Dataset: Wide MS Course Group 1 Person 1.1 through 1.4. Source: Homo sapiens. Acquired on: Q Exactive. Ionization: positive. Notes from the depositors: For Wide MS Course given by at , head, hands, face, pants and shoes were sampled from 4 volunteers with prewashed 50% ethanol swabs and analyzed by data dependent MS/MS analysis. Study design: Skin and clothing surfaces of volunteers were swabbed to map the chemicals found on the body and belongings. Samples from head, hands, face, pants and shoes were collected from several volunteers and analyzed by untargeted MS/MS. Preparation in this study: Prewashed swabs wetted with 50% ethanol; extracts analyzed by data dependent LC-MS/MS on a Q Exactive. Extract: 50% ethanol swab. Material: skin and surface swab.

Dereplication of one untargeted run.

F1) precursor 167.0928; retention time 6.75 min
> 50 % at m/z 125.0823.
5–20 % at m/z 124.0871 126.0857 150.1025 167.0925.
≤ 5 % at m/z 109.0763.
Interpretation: Ion C7H11N4O+, likely [M+H]+ of C7H10N4O; structure open. Class: Organonitrogen compounds. Confidence 0.95.
Candidates for C7H10N4O [M+H]+, with the chance of each: 0.06 CC(=O)Nc1nc(C)nc(C)n1 (in silico); 0.05 CC(=O)Nc1nnc(C)c(C)n1 (in silico); 0.04 N-[6-(methylamino)pyrimidin-4-yl]acetamide, CNc1cc(NC(C)=O)ncn1; 0.85 other

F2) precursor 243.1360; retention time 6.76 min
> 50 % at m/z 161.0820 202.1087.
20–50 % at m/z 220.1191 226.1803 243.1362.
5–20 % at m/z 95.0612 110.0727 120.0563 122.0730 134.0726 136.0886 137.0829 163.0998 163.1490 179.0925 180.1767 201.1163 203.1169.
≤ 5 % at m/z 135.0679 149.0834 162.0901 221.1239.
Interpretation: Ion formula C12H15N6+; adduct and structure open. Another ion of the same compound would help confirm this. Confidence 0.95.

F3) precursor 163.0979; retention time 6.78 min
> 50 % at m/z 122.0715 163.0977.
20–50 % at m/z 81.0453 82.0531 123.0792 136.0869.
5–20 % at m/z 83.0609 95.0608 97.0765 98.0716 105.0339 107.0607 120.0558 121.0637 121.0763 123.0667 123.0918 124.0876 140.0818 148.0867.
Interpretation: Ion formula C8H11N4+; adduct and structure open. Confidence 1.00.

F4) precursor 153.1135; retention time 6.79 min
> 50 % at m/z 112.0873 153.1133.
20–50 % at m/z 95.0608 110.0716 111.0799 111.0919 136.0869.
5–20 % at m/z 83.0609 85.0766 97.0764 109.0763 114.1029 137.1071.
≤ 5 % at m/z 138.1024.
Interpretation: Ion formula C7H13N4+; adduct and structure open. Confidence 1.00.

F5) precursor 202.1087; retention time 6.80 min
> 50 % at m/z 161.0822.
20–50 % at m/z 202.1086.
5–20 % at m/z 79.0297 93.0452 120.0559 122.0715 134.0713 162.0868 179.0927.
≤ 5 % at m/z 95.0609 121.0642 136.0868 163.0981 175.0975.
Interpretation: Ion formula C10H12N5+; adduct and structure open. Confidence 0.99.

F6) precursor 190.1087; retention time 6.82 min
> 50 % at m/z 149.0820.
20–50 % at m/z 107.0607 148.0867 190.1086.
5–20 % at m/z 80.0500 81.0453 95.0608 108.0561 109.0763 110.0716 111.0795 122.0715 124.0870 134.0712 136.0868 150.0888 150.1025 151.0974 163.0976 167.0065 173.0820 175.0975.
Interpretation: Ion formula C9H12N5+; adduct and structure open. Confidence 0.97.

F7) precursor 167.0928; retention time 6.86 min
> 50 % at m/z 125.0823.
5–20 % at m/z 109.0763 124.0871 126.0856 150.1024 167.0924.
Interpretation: Ion C7H11N4O+, likely [M+H]+ of C7H10N4O; structure open. Class: Organonitrogen compounds. Confidence 0.95.
Candidates for C7H10N4O [M+H]+, with the chance of each: 0.06 CC(=O)Nc1nc(C)nc(C)n1 (in silico); 0.05 CC(=O)Nc1nnc(C)c(C)n1 (in silico); 0.04 N-[6-(methylamino)pyrimidin-4-yl]acetamide, CNc1cc(NC(C)=O)ncn1; 0.85 other

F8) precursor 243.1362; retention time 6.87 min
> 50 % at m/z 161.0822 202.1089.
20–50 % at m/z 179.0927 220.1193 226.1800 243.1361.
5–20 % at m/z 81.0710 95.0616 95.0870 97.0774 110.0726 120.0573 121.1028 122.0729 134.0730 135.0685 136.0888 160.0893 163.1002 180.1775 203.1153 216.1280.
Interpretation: Ion formula C12H15N6+; adduct and structure open. Another ion of the same compound would help confirm this. Confidence 0.92.

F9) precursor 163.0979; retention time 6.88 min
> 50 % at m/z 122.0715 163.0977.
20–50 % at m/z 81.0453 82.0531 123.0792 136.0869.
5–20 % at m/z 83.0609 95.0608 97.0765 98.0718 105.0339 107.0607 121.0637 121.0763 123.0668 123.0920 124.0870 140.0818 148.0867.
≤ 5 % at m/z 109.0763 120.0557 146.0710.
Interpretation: Ion formula C8H11N4+; adduct and structure open. Confidence 1.00.

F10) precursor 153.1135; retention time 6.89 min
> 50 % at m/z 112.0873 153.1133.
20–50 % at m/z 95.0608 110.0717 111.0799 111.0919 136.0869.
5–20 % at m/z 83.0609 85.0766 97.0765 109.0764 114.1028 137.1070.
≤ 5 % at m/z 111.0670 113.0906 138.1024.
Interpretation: Ion formula C7H13N4+; adduct and structure open. Confidence 1.00.

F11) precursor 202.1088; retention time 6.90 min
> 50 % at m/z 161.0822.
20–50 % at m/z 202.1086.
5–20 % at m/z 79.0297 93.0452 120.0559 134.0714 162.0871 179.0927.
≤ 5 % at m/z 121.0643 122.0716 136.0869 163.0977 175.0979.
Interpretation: Ion formula C10H12N5+; adduct and structure open. Confidence 0.99.

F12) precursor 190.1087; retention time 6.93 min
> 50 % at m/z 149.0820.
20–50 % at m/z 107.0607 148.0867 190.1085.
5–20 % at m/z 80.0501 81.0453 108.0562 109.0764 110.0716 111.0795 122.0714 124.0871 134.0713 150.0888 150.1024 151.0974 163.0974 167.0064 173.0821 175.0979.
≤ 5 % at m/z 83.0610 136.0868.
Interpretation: Ion formula C9H12N5+; adduct and structure open. Confidence 0.97.

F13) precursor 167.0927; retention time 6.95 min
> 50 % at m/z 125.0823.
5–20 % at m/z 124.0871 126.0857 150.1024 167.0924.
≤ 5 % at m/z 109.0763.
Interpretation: Ion formula C7H11N4O+; adduct and structure open. Class: Organonitrogen compounds. Confidence 0.98.

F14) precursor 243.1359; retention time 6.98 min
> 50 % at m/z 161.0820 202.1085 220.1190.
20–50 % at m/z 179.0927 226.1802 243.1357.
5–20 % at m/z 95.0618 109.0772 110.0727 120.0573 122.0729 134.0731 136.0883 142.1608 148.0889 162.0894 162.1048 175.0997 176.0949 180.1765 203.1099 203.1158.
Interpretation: Ion formula C12H15N6+; adduct and structure open. Another ion of the same compound would help confirm this. Confidence 0.94.

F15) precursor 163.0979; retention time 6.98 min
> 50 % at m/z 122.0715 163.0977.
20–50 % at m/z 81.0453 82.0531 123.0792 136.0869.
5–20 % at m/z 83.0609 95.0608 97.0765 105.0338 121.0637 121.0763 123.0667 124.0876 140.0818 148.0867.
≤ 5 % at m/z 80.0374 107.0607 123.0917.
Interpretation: Ion formula C8H11N4+; adduct and structure open. Confidence 1.00.

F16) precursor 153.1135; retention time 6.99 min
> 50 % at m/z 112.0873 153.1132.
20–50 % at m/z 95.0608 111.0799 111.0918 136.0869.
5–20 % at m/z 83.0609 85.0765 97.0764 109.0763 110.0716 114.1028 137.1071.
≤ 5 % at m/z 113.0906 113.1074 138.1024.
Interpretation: Ion formula C7H13N4+; adduct and structure open. Confidence 1.00.

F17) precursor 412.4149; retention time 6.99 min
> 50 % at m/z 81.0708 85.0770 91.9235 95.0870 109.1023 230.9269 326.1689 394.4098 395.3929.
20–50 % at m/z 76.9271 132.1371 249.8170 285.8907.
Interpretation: Not annotated.

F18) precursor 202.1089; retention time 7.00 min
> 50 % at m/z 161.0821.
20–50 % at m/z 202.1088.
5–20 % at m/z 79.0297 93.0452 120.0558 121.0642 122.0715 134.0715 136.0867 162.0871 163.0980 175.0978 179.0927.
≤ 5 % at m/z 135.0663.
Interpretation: Ion formula C10H12N5+; adduct and structure open. Confidence 0.99.

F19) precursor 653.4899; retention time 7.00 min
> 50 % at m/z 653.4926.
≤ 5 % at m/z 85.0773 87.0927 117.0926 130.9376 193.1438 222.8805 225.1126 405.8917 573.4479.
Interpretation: Unassigned.

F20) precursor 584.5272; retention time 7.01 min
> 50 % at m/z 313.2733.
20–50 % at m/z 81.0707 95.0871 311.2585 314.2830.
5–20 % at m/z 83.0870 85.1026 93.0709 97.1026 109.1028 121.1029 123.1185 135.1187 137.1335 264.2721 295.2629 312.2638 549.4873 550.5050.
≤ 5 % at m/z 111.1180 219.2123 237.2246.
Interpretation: [M+NH4]+ of DG 16:0_16:1, C35H66O5 (rule-based lipid annotation).
